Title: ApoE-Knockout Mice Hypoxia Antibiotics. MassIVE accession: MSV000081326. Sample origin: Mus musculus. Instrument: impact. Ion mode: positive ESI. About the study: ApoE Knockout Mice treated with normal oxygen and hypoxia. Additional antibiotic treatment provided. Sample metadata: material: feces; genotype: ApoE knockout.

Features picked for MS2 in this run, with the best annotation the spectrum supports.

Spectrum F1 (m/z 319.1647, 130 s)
strong (>30%): 134.0601 [C8H8NO+] 148.0758 [C9H10NO+] 166.0857 [C9H12NO2+] 194.0813 [C10H12NO3+]
medium (5-30%): 106.0649 [C7H8N+] 124.0764 [C7H10NO+] 135.0659 149.0806 176.0712 [C10H10NO2+] 195.0852
Likely formula C17H22N2O4 ([M+H]+, ion C17H23N2O4+). Estimated probability 0.86.

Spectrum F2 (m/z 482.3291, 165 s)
strong (>30%): 159.1166 [C12H15+] 174.0932 185.1324 [C14H17+] 209.1334 [C16H17+] 213.1643 [C16H21+] 227.1792 [C17H23+] 319.2425 [C24H31+] 337.2534 [C24H33O+] 428.2991 [C27H42NOS+ (loss of 3 H2O)]
medium (5-30%): 227.1433 [C16H19O+]
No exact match. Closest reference: Met-CA, CSCCC(NC(=O)CCC(C)C1CCC2C3C(O)CC4CC(O)CCC4(C)C3CC(O)C12C)C(=O)O ([M+H]+ 540.3353), shifted by -58.0055 (-C2H2O2). Ion C27H48NO4S+, neutral C27H47NO4S. The scaffold is a hypothesis.

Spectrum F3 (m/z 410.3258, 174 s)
strong (>30%): 357.2782 [C24H37O2+ (loss of 2 H2O + NH3)]
medium (5-30%): 133.1007 [C10H13+] 135.1174 [C10H15+] 147.1177 [C11H15+] 161.1317 [C12H17+] 175.1485 [C13H19+] 201.1634 [C15H21+] 215.1794 [C16H23+] 261.1870 358.2806
Ion formula C24H44NO4+; adduct and structure open. Estimated probability 1.00.
Candidates for C24H40O4 [M+NH4]+, with the chance of each: Hyodeoxycholic acid, CC(CCC(=O)O)C1CCC2C3CC(O)C4CC(O)CCC4(C)C3CCC12C, p=0.15 | 3beta,4beta-Dihydroxy-5beta-cholan-24-oic acid, CC(CCC(=O)O)C1CCC2C3CCC4C(O)C(O)CCC4(C)C3CCC12C, p=0.09 | Deoxycholic acid, CC(CCC(=O)O)C1CCC2C3CCC4CC(O)CCC4(C)C3CC(O)C12C, p=0.05 | ChenoDeoxyCholic acid, CC(CCC(=O)O)C1CCC2C3C(O)CC4CC(O)CCC4(C)C3CCC12C, p=0.04 | CC(CCC(=O)O)C1CCC2C3CCC4CCC(O)C(O)C4(C)C3CCC12C, p=0.03 | none of these, p=0.64

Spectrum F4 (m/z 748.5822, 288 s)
strong (>30%): 184.0736 [C5H15NO4P+]
medium (5-30%): 124.9991 [C2H6O4P+] 185.0757 234.1476 [C14H20NO2+] 236.2408 354.0779 429.1819 590.4246 605.5508 [C39H73O4+] 618.3615
Level 3: PC 33:0 | C41H82NO8P | [M+H]+.

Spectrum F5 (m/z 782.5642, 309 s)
strong (>30%): 146.9818 [C2H5NaO4P+] 184.0745 599.5002 723.4922 [C39H73NaO8P+ (loss of C3H9N)] 782.5663 [precursor]
medium (5-30%): 164.9936 577.5189 578.5197 600.5042 724.4939
[M+Na]+ of PC 34:1, C42H82NO8P. Estimated probability 0.92.

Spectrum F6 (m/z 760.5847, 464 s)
strong (>30%): 184.0734 [C5H15NO4P+]
medium (5-30%): 117.0947 206.1013 [C8H16NO5+] 255.1529 540.6690 608.0407 695.4674 709.4592 720.1347 760.5800 [precursor]
Level 3: PC 34:1 | C42H82NO8P | [M+H]+.
